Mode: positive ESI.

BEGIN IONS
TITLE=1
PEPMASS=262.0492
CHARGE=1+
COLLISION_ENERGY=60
262.049 168 precursor
189.033 185 C6H9N2O3S+ (loss of C2H3NO2)
182.093 611 C8H12N3O2+ (loss of SO3)
136.087 994 C7H10N3+
128.071 42 C6H10NO2+
119.061 485 C7H7N2+
110.060 41 C6H8NO+
109.076 697 C6H9N2+
108.069 145 C6H8N2+•
107.061 999 C6H7N2+
95.061 73 C5H7N2+
94.066 42 C6H8N+
92.050 82 C6H6N+
84.081 269 C5H10N+
82.066 196 C5H8N+
80.050 535 C5H6N+
70.066 45 C4H8N+
68.050 45 C4H6N+
53.039 93 C4H5+
END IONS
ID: Ion C8H12N3O5S+, likely [M+H]+ of C8H11N3O5S; structure open. (p = 0.91). Observed at 1.4 min.

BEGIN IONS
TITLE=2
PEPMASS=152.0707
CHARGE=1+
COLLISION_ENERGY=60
152.071 153 precursor
134.060 999 C8H8NO+ (loss of H2O)
133.927 44
124.076 69 C7H10NO+ (loss of CO)
110.911 60
107.960 65
106.065 82 C7H8N+ (loss of CH2O2)
96.081 42 C6H10N+ (loss of C2O2)
95.050 164 C6H7O+ (loss of C2H3NO)
94.066 48 C6H8N+ (loss of C2H2O2)
92.900 529
81.058 82
80.050 77 C5H6N+ (loss of C3H4O2)
79.055 154 C6H7+ (loss of C2H3NO2)
65.039 99 C5H5+ (loss of C3H5NO2)
53.039 87 C4H5+ (loss of C4H5NO2)
END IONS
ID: Ion C8H10NO2+, likely [M+H]+ of C8H9NO2; structure open. (p = 0.95). Observed at 1.5 min.

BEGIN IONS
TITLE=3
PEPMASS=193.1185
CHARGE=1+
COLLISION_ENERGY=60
193.118 352 precursor
134.081 999 C5H12NO3+ (loss of C2H5NO)
116.071 172 C5H10NO2+ (loss of C2H7NO2)
104.071 83 C4H10NO2+ (loss of C3H7NO2)
101.071 70 C4H9N2O+ (loss of C3H8O3)
89.072 63 C3H9N2O+
86.061 121 C4H8NO+
84.045 75 C4H6NO+
72.045 200 C3H6NO+
68.050 51 C4H6N+
57.034 316 C3H5O+
56.050 140 C3H6N+
END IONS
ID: Ion C7H17N2O4+, likely [M+H]+ of C7H16N2O4; structure open. (p = 0.99). Observed at 1.4 min.
Ranked candidates for C7H16N2O4 [M+H]+: NC(=O)CCNC(CO)(CO)CO (0.49); other (0.51)

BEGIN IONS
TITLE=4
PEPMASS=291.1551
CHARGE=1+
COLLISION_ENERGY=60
273.144 106
130.086 192 C6H12NO2+
84.081 999 C5H10N+
70.066 45 C4H8N+
67.055 55 C5H7+
56.050 98 C3H6N+
END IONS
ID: Ion formula C12H23N2O6+; adduct and structure open. Likely class: Carboxylic acids and derivatives. (p = 0.99). Observed at 1.5 min.

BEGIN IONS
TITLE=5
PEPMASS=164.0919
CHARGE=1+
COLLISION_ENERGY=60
164.092 356 precursor
146.081 84 C6H12NO3+ (loss of H2O)
146.024 62
120.102 165 C5H14NO2+ (loss of CO2)
119.976 73
118.968 401
118.087 999 C5H12NO2+ (loss of CH2O2)
116.952 46
102.092 191 C5H12NO+ (loss of CH2O3)
102.055 159 C4H8NO2+ (loss of C2H6O2)
100.076 526 C5H10NO+ (loss of CH2O2 + H2O)
90.948 41
88.076 528 C4H10NO+ (loss of C2H4O3)
84.960 40
82.066 118 C5H8N+ (loss of CH6O4)
80.050 60 C5H6N+ (loss of CH8O4)
77.941 105
74.061 261 C3H8NO+ (loss of C3H6O3)
72.938 69
72.082 165 C4H10N+ (loss of C2H4O4)
70.066 329 C4H8N+ (loss of C2H6O4)
60.939 189
59.931 213
58.066 443 C3H8N+
56.050 566 C3H6N+
55.935 67
END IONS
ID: Ion C6H14NO4+, likely [M+H]+ of C6H13NO4; structure open. Likely class: Carboxylic acids and derivatives. (p = 0.98). Observed at 1.5 min.
Ranked candidates for C6H13NO4 [M+H]+: Bicine, O=C(O)CN(CCO)CCO (0.43); 4-hydroxy-2-(2-hydroxyethylamino)butanoic acid, O=C(O)C(CCO)NCCO (0.22); 2-[[(2S)-1,1-dihydroxypropan-2-yl]amino]propanoic acid, CC(NC(C)C(O)O)C(=O)O (0.09); 3-hydroxy-2-(3-hydroxypropylamino)propanoic acid, O=C(O)C(CO)NCCCO (0.07); 3-hydroxy-2-(2-hydroxyethylamino)butanoic acid, CC(O)C(NCCO)C(=O)O (0.03); other (0.16)

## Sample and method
Sample origin: Rattus norvegicus
Mass spectrometer: Thermo Q Exactive Orbitrap
Dose: 0.07875 g/kg body weight
Material: feces
Treatment: Rhododendron molle extract
Time: 2 weeks
Health: CCl4-induced liver fibrosis
This injection: concentration: 0.07875g/kg (body weight)
Data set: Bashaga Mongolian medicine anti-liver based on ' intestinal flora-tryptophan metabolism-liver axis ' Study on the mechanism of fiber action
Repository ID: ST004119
